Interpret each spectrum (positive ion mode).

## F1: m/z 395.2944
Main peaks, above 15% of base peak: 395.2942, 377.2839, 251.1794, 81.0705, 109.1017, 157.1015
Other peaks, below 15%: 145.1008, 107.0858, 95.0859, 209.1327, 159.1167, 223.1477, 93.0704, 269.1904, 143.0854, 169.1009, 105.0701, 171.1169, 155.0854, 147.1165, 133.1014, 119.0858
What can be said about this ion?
The ion is C27H39O2+. Likely class: Steroids and steroid derivatives. Observed at 204 s.
Peak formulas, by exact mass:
- m/z 81.0705 C6H9+
- m/z 93.0704 C7H9+
- m/z 95.0859 C7H11+
- m/z 105.0701 C8H9+
- m/z 107.0858 C8H11+
- m/z 109.1017 C8H13+
- m/z 119.0858 C9H11+
- m/z 133.1014 C10H13+
- m/z 143.0854 C11H11+
- m/z 145.1008 C11H13+
- m/z 147.1165 C11H15+
- m/z 155.0854 C12H11+
- m/z 157.1015 C12H13+
- m/z 159.1167 C12H15+
- m/z 169.1009 C13H13+
- m/z 171.1169 C13H15+
- m/z 209.1327 C16H17+
- m/z 223.1477 C17H19+
- m/z 251.1794 C19H23+
- m/z 269.1904 C19H25O+
- m/z 377.2839 C27H37O+ loss of H2O
- m/z 395.2942 precursor

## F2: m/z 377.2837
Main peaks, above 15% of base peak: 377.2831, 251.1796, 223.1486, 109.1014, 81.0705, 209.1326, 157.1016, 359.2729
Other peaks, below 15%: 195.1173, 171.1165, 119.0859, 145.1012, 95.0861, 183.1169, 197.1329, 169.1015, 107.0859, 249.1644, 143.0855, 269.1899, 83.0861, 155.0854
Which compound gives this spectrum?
The ion is C27H37O+. Likely class: Steroids and steroid derivatives. Observed at 205 s.
Peak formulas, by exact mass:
- m/z 81.0705 C6H9+
- m/z 83.0861 C6H11+
- m/z 95.0861 C7H11+
- m/z 107.0859 C8H11+
- m/z 109.1014 C8H13+
- m/z 119.0859 C9H11+
- m/z 143.0855 C11H11+
- m/z 145.1012 C11H13+
- m/z 155.0854 C12H11+
- m/z 157.1016 C12H13+
- m/z 169.1015 C13H13+
- m/z 171.1165 C13H15+
- m/z 183.1169 C14H15+
- m/z 195.1173 C15H15+
- m/z 197.1329 C15H17+
- m/z 209.1326 C16H17+
- m/z 223.1486 C17H19+
- m/z 249.1644 C19H21+
- m/z 251.1796 C19H23+
- m/z 269.1899 C19H25O+
- m/z 359.2729 C27H35+ loss of H2O
- m/z 377.2831 precursor

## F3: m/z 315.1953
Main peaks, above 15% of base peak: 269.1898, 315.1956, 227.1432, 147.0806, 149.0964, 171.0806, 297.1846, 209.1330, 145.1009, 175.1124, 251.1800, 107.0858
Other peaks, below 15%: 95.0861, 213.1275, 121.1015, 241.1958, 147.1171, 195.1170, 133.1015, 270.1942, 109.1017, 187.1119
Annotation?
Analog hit: 7-hydroxy-1,4a-dimethyl-9-oxo-7-propan-2-yl-2,3,4,4b,5,6,10,10a-octahydrophenanthrene-1-carboxylic acid | CC(C)C1(O)C=C2C(=O)CC3C(C)(C(=O)O)CCCC3(C)C2CC1 | [M+H-H2O]+ | delta -2.0157 | -H2. Ion formula C20H27O3+. Treat the relationship as a lead only. Observed at 208 s.
Peak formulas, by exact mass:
- m/z 95.0861 C7H11+
- m/z 107.0858 C8H11+
- m/z 109.1017 C8H13+
- m/z 121.1015 C9H13+
- m/z 133.1015 C10H13+
- m/z 145.1009 C11H13+
- m/z 147.0806 C10H11O+
- m/z 147.1171 C11H15+
- m/z 149.0964 C10H13O+
- m/z 175.1124 C12H15O+
- m/z 187.1119 C13H15O+
- m/z 195.1170 C15H15+
- m/z 209.1330 C16H17+
- m/z 213.1275 C15H17O+
- m/z 227.1432 C16H19O+ loss of C4H8O2
- m/z 241.1958 C18H25+ loss of C2H2O3
- m/z 251.1800 C19H23+ loss of CH2O2 + H2O
- m/z 269.1898 C19H25O+ loss of CH2O2
- m/z 297.1846 C20H25O2+ loss of H2O
- m/z 315.1956 precursor

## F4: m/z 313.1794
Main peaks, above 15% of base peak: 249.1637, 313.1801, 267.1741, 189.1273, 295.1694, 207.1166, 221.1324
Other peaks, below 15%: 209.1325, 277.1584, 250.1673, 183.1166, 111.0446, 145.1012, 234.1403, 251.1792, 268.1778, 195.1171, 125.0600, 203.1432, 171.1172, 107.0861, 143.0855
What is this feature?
The ion is C20H25O3+. Observed at 209 s.
Peak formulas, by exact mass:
- m/z 107.0861 C8H11+
- m/z 111.0446 C6H7O2+
- m/z 125.0600 C7H9O2+
- m/z 143.0855 C11H11+
- m/z 145.1012 C11H13+
- m/z 171.1172 C13H15+
- m/z 183.1166 C14H15+
- m/z 189.1273 C13H17O+
- m/z 195.1171 C15H15+
- m/z 203.1432 C14H19O+
- m/z 207.1166 C16H15+
- m/z 209.1325 C16H17+
- m/z 221.1324 C17H17+ loss of C3H8O3
- m/z 249.1637 C19H21+ loss of CH2O2 + H2O
- m/z 251.1792 C19H23+ loss of CH2O3
- m/z 267.1741 C19H23O+ loss of CH2O2
- m/z 277.1584 C20H21O+ loss of 2 H2O
- m/z 295.1694 C20H23O2+ loss of H2O
- m/z 313.1801 precursor

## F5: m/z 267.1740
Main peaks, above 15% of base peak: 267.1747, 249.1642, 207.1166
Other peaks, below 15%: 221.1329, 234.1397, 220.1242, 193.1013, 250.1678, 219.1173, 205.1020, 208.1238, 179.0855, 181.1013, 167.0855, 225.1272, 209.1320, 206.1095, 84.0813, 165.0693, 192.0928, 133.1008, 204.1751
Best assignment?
The ion is C19H23O+. Observed at 209 s.
Peak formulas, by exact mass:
- m/z 133.1008 C10H13+
- m/z 165.0693 C13H9+
- m/z 167.0855 C13H11+
- m/z 179.0855 C14H11+ loss of C5H12O
- m/z 181.1013 C14H13+ loss of C5H10O
- m/z 193.1013 C15H13+ loss of C4H10O
- m/z 205.1020 C16H13+ loss of C3H10O
- m/z 207.1166 C16H15+ loss of C3H8O
- m/z 209.1320 C16H17+ loss of C3H6O
- m/z 219.1173 C17H15+ loss of C2H8O
- m/z 220.1242 C17H16+•
- m/z 221.1329 C17H17+ loss of C2H6O
- m/z 225.1272 C16H17O+ loss of C3H6
- m/z 249.1642 C19H21+ loss of H2O
- m/z 267.1747 precursor

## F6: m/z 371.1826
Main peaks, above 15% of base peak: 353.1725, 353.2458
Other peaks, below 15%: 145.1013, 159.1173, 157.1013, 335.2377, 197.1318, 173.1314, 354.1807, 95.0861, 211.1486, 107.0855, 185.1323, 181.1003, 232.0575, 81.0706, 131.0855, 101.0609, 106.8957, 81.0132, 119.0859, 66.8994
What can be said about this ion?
C20H28NaO5+; most likely C20H28O5 as [M+Na]+. No structure assigned. Observed at 209 s.
Peak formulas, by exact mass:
- m/z 81.0706 C6H9+
- m/z 95.0861 C7H11+
- m/z 101.0609 C5H9O2+
- m/z 107.0855 C8H11+
- m/z 119.0859 C9H11+
- m/z 131.0855 C10H11+
- m/z 145.1013 C11H13+
- m/z 157.1013 C12H13+
- m/z 159.1173 C12H15+
- m/z 185.1323 C14H17+
- m/z 211.1486 C16H19+
- m/z 353.1725 C20H26NaO4+ loss of H2O

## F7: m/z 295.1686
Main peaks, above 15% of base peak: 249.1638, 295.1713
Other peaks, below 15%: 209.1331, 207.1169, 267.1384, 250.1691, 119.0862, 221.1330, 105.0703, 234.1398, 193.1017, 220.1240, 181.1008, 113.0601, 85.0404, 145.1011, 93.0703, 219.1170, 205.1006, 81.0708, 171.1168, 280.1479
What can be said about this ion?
The ion is C20H23O2+. Observed at 209 s.
Peak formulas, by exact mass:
- m/z 81.0708 C6H9+
- m/z 93.0703 C7H9+
- m/z 105.0703 C8H9+
- m/z 113.0601 C6H9O2+
- m/z 119.0862 C9H11+
- m/z 145.1011 C11H13+
- m/z 171.1168 C13H15+
- m/z 181.1008 C14H13+
- m/z 193.1017 C15H13+
- m/z 205.1006 C16H13+ loss of C4H10O2
- m/z 207.1169 C16H15+ loss of C4H8O2
- m/z 209.1331 C16H17+ loss of C4H6O2
- m/z 219.1170 C17H15+ loss of C3H8O2
- m/z 221.1330 C17H17+ loss of C3H6O2
- m/z 249.1638 C19H21+ loss of CH2O2
- m/z 267.1384 C18H19O2+ loss of C2H4
- m/z 295.1713 precursor

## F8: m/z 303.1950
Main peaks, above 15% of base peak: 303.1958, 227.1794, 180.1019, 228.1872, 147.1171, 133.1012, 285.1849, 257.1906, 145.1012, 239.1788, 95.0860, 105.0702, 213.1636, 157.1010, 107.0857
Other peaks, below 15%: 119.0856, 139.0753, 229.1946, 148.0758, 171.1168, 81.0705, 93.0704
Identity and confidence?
The ion is C19H27O3+. Observed at 210 s.
Peak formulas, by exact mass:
- m/z 81.0705 C6H9+
- m/z 93.0704 C7H9+
- m/z 95.0860 C7H11+
- m/z 105.0702 C8H9+
- m/z 107.0857 C8H11+
- m/z 119.0856 C9H11+
- m/z 133.1012 C10H13+
- m/z 139.0753 C8H11O2+
- m/z 145.1012 C11H13+
- m/z 147.1171 C11H15+
- m/z 157.1010 C12H13+
- m/z 171.1168 C13H15+
- m/z 213.1636 C16H21+ loss of C3H6O3
- m/z 227.1794 C17H23+ loss of C2H4O3
- m/z 228.1872 C17H24+•
- m/z 229.1946 C17H25+ loss of C2H2O3
- m/z 257.1906 C18H25O+ loss of CH2O2
- m/z 285.1849 C19H25O2+ loss of H2O
- m/z 303.1958 precursor

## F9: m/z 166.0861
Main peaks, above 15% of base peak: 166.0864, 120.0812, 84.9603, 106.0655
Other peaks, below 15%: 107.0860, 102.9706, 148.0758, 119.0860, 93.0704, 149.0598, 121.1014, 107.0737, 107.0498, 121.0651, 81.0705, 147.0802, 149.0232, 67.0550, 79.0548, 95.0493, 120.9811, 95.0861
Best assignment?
The ion is C9H12NO2+. Observed at 211 s.
Peak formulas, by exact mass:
- m/z 67.0550 C5H7+ loss of C4H5NO2
- m/z 79.0548 C6H7+ loss of C3H5NO2
- m/z 81.0705 C6H9+ loss of C3H3NO2
- m/z 93.0704 C7H9+ loss of C2H3NO2
- m/z 95.0493 C6H7O+ loss of C3H5NO
- m/z 95.0861 C7H11+ loss of C2HNO2
- m/z 106.0655 C7H8N+ loss of C2H4O2
- m/z 107.0498 C7H7O+ loss of C2H5NO
- m/z 107.0737 C7H9N+•
- m/z 107.0860 C8H11+ loss of CHNO2
- m/z 120.0812 C8H10N+ loss of CH2O2
- m/z 121.0651 C8H9O+ loss of CH3NO
- m/z 148.0758 C9H10NO+ loss of H2O
- m/z 149.0598 C9H9O2+ loss of NH3
- m/z 166.0864 precursor

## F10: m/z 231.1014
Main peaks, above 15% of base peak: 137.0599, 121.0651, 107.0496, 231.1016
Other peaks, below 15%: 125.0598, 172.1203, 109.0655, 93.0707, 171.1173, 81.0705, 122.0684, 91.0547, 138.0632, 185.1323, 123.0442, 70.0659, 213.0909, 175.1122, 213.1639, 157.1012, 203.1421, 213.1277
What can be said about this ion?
C14H14O3, seen as [M+H]+. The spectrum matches Dihydroresveratrol, Oc1ccc(CCc2cc(O)cc(O)c2)cc1 (MSI level 2). Regioisomers cannot be ruled out by MS2. (Phenylpropanoids and polyketides / Stilbenes). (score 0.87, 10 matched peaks). Observed at 213 s.
Peak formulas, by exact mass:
- m/z 81.0705 C6H9+
- m/z 91.0547 C7H7+ benzyl/tropylium
- m/z 93.0707 C7H9+
- m/z 107.0496 C7H7O+ hydroxybenzyl
- m/z 109.0655 C7H9O+ (*Cc1ccc(O)cc1)
- m/z 121.0651 C8H9O+ (*CCc1ccc(O)cc1)
- m/z 123.0442 C7H7O2+ (*Cc1cc(O)cc(O)c1)
- m/z 125.0598 C7H9O2+ (*Cc1cc(O)cc(O)c1)
- m/z 137.0599 C8H9O2+ (*CCc1cc(O)cc(O)c1)
- m/z 231.1016 precursor

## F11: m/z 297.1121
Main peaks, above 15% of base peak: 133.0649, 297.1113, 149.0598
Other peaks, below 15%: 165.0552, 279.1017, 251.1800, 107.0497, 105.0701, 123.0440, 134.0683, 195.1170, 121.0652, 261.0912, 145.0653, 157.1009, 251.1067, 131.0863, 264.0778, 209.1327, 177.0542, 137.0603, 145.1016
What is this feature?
Level 3: related to the [M+H-H2O]+ ion of Enterolactone, O=C1OCC(Cc2cccc(O)c2)C1Cc1cccc(O)c1, with +O (+15.9949 Da). That gives C18H17O4+. Most simply an extra oxygen (hydroxylated or oxidized form), position undetermined. The formula is firmer than the structure. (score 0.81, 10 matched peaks). Observed at 213 s.
Peak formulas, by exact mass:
- m/z 105.0701 C8H9+
- m/z 107.0497 C7H7O+
- m/z 121.0652 C8H9O+
- m/z 123.0440 C7H7O2+
- m/z 133.0649 C9H9O+
- m/z 137.0603 C8H9O2+
- m/z 145.0653 C10H9O+
- m/z 149.0598 C9H9O2+
- m/z 165.0552 C9H9O3+
- m/z 251.1067 C17H15O2+ loss of CH2O2
- m/z 261.0912 C18H13O2+ loss of 2 H2O
- m/z 279.1017 C18H15O3+ loss of H2O
- m/z 297.1113 precursor

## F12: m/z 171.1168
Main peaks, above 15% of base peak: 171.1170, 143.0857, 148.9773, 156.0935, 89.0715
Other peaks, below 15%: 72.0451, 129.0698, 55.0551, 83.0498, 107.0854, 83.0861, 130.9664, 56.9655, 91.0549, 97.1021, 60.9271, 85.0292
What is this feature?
The ion is C13H15+. Observed at 216 s.
Peak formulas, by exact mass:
- m/z 55.0551 C4H7+
- m/z 83.0861 C6H11+ loss of C7H4
- m/z 91.0549 C7H7+ loss of C6H8
- m/z 107.0854 C8H11+ loss of C5H4
- m/z 129.0698 C10H9+ loss of C3H6
- m/z 143.0857 C11H11+ loss of C2H4
- m/z 156.0935 C12H12+•
- m/z 171.1170 precursor

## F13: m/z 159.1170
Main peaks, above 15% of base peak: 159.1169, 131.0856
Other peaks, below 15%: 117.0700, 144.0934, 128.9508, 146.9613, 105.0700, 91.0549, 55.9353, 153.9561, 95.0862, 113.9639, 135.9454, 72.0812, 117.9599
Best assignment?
The ion is C12H15+. Observed at 217 s.
Peak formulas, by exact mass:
- m/z 91.0549 C7H7+ loss of C5H8
- m/z 95.0862 C7H11+ loss of C5H4
- m/z 105.0700 C8H9+ loss of C4H6
- m/z 117.0700 C9H9+ loss of C3H6
- m/z 131.0856 C10H11+ loss of C2H4
- m/z 144.0934 C11H12+•
- m/z 159.1169 precursor
Candidates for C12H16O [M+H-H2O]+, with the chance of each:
- 4,6-dimethyl-1,2,3,4-tetrahydronaphthalen-1-ol, Cc1ccc2c(c1)C(C)CCC2O: 0.09
- 1,6-dimethyl-3,4-dihydro-2H-naphthalen-1-ol, Cc1ccc2c(c1)CCCC2(C)O: 0.09
- 4,5-dimethyl-1,2,3,4-tetrahydronaphthalen-1-ol, Cc1cccc2c1C(C)CCC2O: 0.05
- 2,2,5-trimethyl-1,3-dihydroinden-1-ol, Cc1ccc2c(c1)CC(C)(C)C2O: 0.03
- none of these: 0.74

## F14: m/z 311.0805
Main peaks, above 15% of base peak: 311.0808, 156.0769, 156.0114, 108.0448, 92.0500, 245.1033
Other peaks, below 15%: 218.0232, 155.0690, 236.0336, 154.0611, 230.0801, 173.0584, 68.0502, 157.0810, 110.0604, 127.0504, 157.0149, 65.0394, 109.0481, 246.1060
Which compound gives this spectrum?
Level 2: Sulfadimethoxine | C12H14N4O4S | [M+H]+ | COc1cc(NS(=O)(=O)c2ccc(N)cc2)nc(OC)n1 Could also be Sulfadoxine (COc1ncnc(NS(=O)(=O)c2ccc(N)cc2)c1OC). Compound class: Benzene and substituted derivatives. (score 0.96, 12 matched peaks). Observed at 217 s.
Peak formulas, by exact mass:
- m/z 65.0394 C5H5+
- m/z 92.0500 C6H6N+
- m/z 108.0448 C6H6NO+
- m/z 110.0604 C6H8NO+
- m/z 127.0504 C5H7N2O2+
- m/z 154.0611 C6H8N3O2+
- m/z 156.0114 C6H6NO2S+
- m/z 156.0769 C6H10N3O2+
- m/z 218.0232 C6H8N3O4S+ loss of C6H7N
- m/z 245.1033 C12H13N4O2+ loss of H2O2S
- m/z 311.0808 precursor

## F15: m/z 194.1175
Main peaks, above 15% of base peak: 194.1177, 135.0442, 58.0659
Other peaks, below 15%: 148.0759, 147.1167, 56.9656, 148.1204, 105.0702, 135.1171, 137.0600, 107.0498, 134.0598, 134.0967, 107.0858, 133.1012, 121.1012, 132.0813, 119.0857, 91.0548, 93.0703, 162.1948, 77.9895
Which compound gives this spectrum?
The ion is C11H16NO2+. Observed at 218 s.
Peak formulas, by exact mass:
- m/z 58.0659 C3H8N+
- m/z 105.0702 C8H9+ loss of C3H7NO2
- m/z 107.0498 C7H7O+ loss of C4H9NO
- m/z 107.0858 C8H11+ loss of C3H5NO2
- m/z 119.0857 C9H11+ loss of C2H5NO2
- m/z 121.1012 C9H13+ loss of C2H3NO2
- m/z 132.0813 C9H10N+ loss of C2H6O2
- m/z 133.1012 C10H13+ loss of CH3NO2
- m/z 134.0598 C8H8NO+ loss of C3H8O
- m/z 134.0967 C9H12N+ loss of C2H4O2
- m/z 135.0442 C8H7O2+ loss of C3H9N
- m/z 135.1171 C10H15+ loss of CHNO2
- m/z 137.0600 C8H9O2+ loss of C3H7N
- m/z 148.0759 C9H10NO+ loss of C2H6O
- m/z 194.1177 precursor

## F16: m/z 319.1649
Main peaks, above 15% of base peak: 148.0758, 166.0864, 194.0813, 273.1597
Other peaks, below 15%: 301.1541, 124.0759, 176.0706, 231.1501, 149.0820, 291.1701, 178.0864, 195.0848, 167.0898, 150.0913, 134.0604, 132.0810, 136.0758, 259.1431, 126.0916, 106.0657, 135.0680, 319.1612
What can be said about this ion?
C17H23N2O4+; most likely C17H22N2O4 as [M+H]+. No structure assigned. Observed at 218 s.
Peak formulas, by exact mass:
- m/z 124.0759 C7H10NO+
- m/z 148.0758 C9H10NO+
- m/z 166.0864 C9H12NO2+
- m/z 176.0706 C10H10NO2+
- m/z 194.0813 C10H12NO3+
- m/z 231.1501 C14H19N2O+ loss of C3H4O3
- m/z 273.1597 C16H21N2O2+ loss of CH2O2
- m/z 291.1701 C16H23N2O3+ loss of CO

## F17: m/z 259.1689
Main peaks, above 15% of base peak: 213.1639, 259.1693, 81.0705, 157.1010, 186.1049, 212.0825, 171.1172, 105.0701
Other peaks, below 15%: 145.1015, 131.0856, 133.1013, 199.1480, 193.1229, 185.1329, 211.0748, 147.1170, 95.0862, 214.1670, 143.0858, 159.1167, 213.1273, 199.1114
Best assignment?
C17H23O2+; most likely C17H22O2 as [M+H]+. No structure assigned. Observed at 218 s.
Peak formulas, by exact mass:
- m/z 81.0705 C6H9+
- m/z 95.0862 C7H11+
- m/z 105.0701 C8H9+
- m/z 131.0856 C10H11+
- m/z 133.1013 C10H13+
- m/z 143.0858 C11H11+
- m/z 145.1015 C11H13+
- m/z 147.1170 C11H15+
- m/z 157.1010 C12H13+
- m/z 159.1167 C12H15+
- m/z 171.1172 C13H15+ loss of C4H8O2
- m/z 185.1329 C14H17+ loss of C3H6O2
- m/z 186.1049 C13H14O+•
- m/z 193.1229 C12H17O2+ loss of C5H6
- m/z 199.1114 C14H15O+ loss of C3H8O
- m/z 199.1480 C15H19+ loss of C2H4O2
- m/z 213.1273 C15H17O+ loss of C2H6O
- m/z 213.1639 C16H21+ loss of CH2O2
- m/z 259.1693 precursor
Candidates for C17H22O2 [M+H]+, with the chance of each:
- C=C1CCC2C(OC(=O)C23CC3C)C2C(=C)CCC12: 0.13
- C=C1CCC2C(=CCC)C(=O)OC2C2C(=C)CCC12: 0.04
- none of these: 0.83

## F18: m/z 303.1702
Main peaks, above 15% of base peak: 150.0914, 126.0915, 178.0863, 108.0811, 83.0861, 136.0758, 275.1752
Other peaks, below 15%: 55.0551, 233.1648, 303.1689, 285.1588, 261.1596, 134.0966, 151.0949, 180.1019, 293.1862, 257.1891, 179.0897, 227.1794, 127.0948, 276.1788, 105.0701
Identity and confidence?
The ion is C17H23N2O3+. Observed at 219 s.
Peak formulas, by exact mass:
- m/z 55.0551 C4H7+
- m/z 83.0861 C6H11+
- m/z 108.0811 C7H10N+
- m/z 126.0915 C7H12NO+
- m/z 134.0966 C9H12N+
- m/z 136.0758 C8H10NO+
- m/z 150.0914 C9H12NO+
- m/z 178.0863 C10H12NO2+
- m/z 233.1648 C14H21N2O+ loss of C3H2O2
- m/z 261.1596 C15H21N2O2+ loss of C2H2O
- m/z 275.1752 C16H23N2O2+ loss of CO
- m/z 303.1689 precursor

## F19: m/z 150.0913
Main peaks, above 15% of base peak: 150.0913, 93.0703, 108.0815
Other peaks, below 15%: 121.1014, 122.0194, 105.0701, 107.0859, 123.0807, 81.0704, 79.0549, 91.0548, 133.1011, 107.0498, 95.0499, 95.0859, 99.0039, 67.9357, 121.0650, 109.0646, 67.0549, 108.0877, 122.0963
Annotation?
The ion is C9H12NO+. Observed at 221 s.
Peak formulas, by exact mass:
- m/z 67.0549 C5H7+ loss of C4H5NO
- m/z 79.0549 C6H7+ loss of C3H5NO
- m/z 81.0704 C6H9+ loss of C3H3NO
- m/z 91.0548 C7H7+ loss of C2H5NO
- m/z 93.0703 C7H9+ loss of C2H3NO
- m/z 95.0499 C6H7O+ loss of C3H5N
- m/z 95.0859 C7H11+ loss of C2HNO
- m/z 105.0701 C8H9+ loss of CH3NO
- m/z 107.0498 C7H7O+ loss of C2H5N
- m/z 107.0859 C8H11+ loss of HNCO
- m/z 108.0815 C7H10N+ loss of C2H2O
- m/z 109.0646 C7H9O+ loss of C2H3N
- m/z 121.0650 C8H9O+ loss of CH3N
- m/z 122.0963 C8H12N+ loss of CO
- m/z 123.0807 C8H11O+ loss of HCN
- m/z 150.0913 precursor

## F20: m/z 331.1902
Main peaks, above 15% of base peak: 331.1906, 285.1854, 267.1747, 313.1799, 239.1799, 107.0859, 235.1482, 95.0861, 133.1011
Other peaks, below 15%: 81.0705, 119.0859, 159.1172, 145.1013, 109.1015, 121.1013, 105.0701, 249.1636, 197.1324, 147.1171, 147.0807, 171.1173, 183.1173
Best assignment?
The ion is C20H27O4+. Observed at 223 s.
Peak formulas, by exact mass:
- m/z 81.0705 C6H9+
- m/z 95.0861 C7H11+
- m/z 105.0701 C8H9+
- m/z 107.0859 C8H11+
- m/z 109.1015 C8H13+
- m/z 119.0859 C9H11+
- m/z 121.1013 C9H13+
- m/z 133.1011 C10H13+
- m/z 145.1013 C11H13+
- m/z 147.0807 C10H11O+
- m/z 147.1171 C11H15+
- m/z 159.1172 C12H15+
- m/z 171.1173 C13H15+
- m/z 183.1173 C14H15+
- m/z 197.1324 C15H17+
- m/z 235.1482 C18H19+ loss of C2H8O4
- m/z 239.1799 C18H23+ loss of C2H4O4
- m/z 249.1636 C19H21+ loss of CH6O4
- m/z 267.1747 C19H23O+ loss of CH2O2 + H2O
- m/z 285.1854 C19H25O2+ loss of CH2O2
- m/z 313.1799 C20H25O3+ loss of H2O
- m/z 331.1906 precursor

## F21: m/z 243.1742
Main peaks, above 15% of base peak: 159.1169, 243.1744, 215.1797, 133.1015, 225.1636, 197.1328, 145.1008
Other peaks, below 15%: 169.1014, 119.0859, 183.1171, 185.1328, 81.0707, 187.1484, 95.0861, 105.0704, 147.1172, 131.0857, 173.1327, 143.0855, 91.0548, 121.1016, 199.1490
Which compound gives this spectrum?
The ion is C17H23O+. Observed at 228 s.
Peak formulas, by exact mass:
- m/z 81.0707 C6H9+
- m/z 91.0548 C7H7+
- m/z 95.0861 C7H11+
- m/z 105.0704 C8H9+
- m/z 119.0859 C9H11+
- m/z 121.1016 C9H13+
- m/z 131.0857 C10H11+
- m/z 133.1015 C10H13+
- m/z 143.0855 C11H11+
- m/z 145.1008 C11H13+ loss of C6H10O
- m/z 147.1172 C11H15+ loss of C6H8O
- m/z 159.1169 C12H15+ loss of C5H8O
- m/z 169.1014 C13H13+ loss of C4H10O
- m/z 173.1327 C13H17+ loss of C4H6O
- m/z 183.1171 C14H15+ loss of C3H8O
- m/z 185.1328 C14H17+ loss of C3H6O
- m/z 187.1484 C14H19+ loss of C3H4O
- m/z 197.1328 C15H17+ loss of C2H6O
- m/z 199.1490 C15H19+ loss of C2H4O
- m/z 215.1797 C16H23+ loss of CO
- m/z 225.1636 C17H21+ loss of H2O
- m/z 243.1744 precursor

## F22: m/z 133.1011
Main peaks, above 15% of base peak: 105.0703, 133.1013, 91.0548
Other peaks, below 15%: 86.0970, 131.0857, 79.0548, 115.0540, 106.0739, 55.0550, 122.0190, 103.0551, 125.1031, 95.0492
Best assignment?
Formula only (level 4): ion C10H13+; adduct uncertain. Co-elutes with F21, which gives this ion as a fragment: possibly formed in the source. Observed at 228 s.
Peak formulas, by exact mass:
- m/z 79.0548 C6H7+ loss of C4H6
- m/z 91.0548 C7H7+ loss of C3H6
- m/z 105.0703 C8H9+ loss of C2H4
- m/z 133.1013 precursor

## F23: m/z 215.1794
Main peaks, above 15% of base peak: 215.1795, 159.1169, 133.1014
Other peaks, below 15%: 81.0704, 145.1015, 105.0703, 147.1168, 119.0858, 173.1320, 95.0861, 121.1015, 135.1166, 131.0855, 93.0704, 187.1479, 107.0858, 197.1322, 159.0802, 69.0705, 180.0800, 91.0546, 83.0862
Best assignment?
The ion is C16H23+. Observed at 229 s.
Peak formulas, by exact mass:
- m/z 69.0705 C5H9+
- m/z 81.0704 C6H9+
- m/z 83.0862 C6H11+
- m/z 91.0546 C7H7+
- m/z 93.0704 C7H9+
- m/z 95.0861 C7H11+
- m/z 105.0703 C8H9+
- m/z 107.0858 C8H11+
- m/z 119.0858 C9H11+ loss of C7H12
- m/z 121.1015 C9H13+ loss of C7H10
- m/z 131.0855 C10H11+ loss of C6H12
- m/z 133.1014 C10H13+ loss of C6H10
- m/z 135.1166 C10H15+ loss of C6H8
- m/z 145.1015 C11H13+ loss of C5H10
- m/z 147.1168 C11H15+ loss of C5H8
- m/z 159.1169 C12H15+ loss of C4H8
- m/z 173.1320 C13H17+ loss of C3H6
- m/z 187.1479 C14H19+ loss of C2H4
- m/z 215.1795 precursor

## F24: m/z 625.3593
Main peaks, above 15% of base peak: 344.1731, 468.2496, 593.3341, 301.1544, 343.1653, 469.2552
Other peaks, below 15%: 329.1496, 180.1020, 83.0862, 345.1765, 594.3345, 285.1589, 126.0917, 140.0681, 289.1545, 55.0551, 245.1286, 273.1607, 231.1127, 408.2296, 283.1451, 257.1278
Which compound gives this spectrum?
C34H49N4O7+; most likely C34H48N4O7 as [M+H]+. No structure assigned. Likely class: Tetrapyrroles and derivatives. Observed at 230 s.
Peak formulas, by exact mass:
- m/z 55.0551 C4H7+
- m/z 83.0862 C6H11+
- m/z 126.0917 C7H12NO+
- m/z 180.1020 C10H14NO2+
- m/z 245.1286 C14H17N2O2+
- m/z 289.1545 C16H21N2O3+
- m/z 301.1544 C17H21N2O3+
- m/z 329.1496 C18H21N2O4+
- m/z 343.1653 C19H23N2O4+
- m/z 344.1731 C19H24N2O4+•
- m/z 468.2496 C26H34N3O5+
- m/z 593.3341 C33H45N4O6+ loss of CH4O

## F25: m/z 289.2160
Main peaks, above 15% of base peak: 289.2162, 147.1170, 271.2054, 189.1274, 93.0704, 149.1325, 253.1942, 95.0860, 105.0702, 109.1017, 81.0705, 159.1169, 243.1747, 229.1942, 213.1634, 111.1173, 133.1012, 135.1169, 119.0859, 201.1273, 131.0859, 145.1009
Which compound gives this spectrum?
The ion is C19H29O2+. Observed at 231 s.
Peak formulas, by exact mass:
- m/z 81.0705 C6H9+
- m/z 93.0704 C7H9+
- m/z 95.0860 C7H11+
- m/z 105.0702 C8H9+
- m/z 109.1017 C8H13+
- m/z 111.1173 C8H15+
- m/z 119.0859 C9H11+
- m/z 131.0859 C10H11+
- m/z 133.1012 C10H13+
- m/z 135.1169 C10H15+
- m/z 145.1009 C11H13+
- m/z 147.1170 C11H15+
- m/z 149.1325 C11H17+
- m/z 159.1169 C12H15+
- m/z 189.1274 C13H17O+
- m/z 201.1273 C14H17O+ loss of C5H12O
- m/z 213.1634 C16H21+ loss of C3H8O2
- m/z 243.1747 C17H23O+ loss of C2H6O
- m/z 271.2054 C19H27O+ loss of H2O
- m/z 289.2162 precursor

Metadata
Source: Rattus norvegicus
MS platform: Q Exactive
Preparation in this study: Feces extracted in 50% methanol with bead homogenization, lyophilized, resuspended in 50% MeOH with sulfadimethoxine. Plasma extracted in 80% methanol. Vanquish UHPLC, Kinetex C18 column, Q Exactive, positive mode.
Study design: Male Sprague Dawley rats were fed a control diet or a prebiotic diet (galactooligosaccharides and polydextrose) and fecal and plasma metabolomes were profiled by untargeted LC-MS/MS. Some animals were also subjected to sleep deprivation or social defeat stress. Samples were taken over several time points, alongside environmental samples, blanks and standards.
Sample metadata: strain: Sprague Dawley; material: feces; method: C18 reverse phase, positive mode, Q Exactive; time: time point 2; latitude and longitude as deposited: 42.06 N, 87.67 W; treatment: prebiotic diet (GOS and polydextrose); extract: methanol-water methanol-water (1:1)
Study: ONR Primary - Stool and Plasma
Tags: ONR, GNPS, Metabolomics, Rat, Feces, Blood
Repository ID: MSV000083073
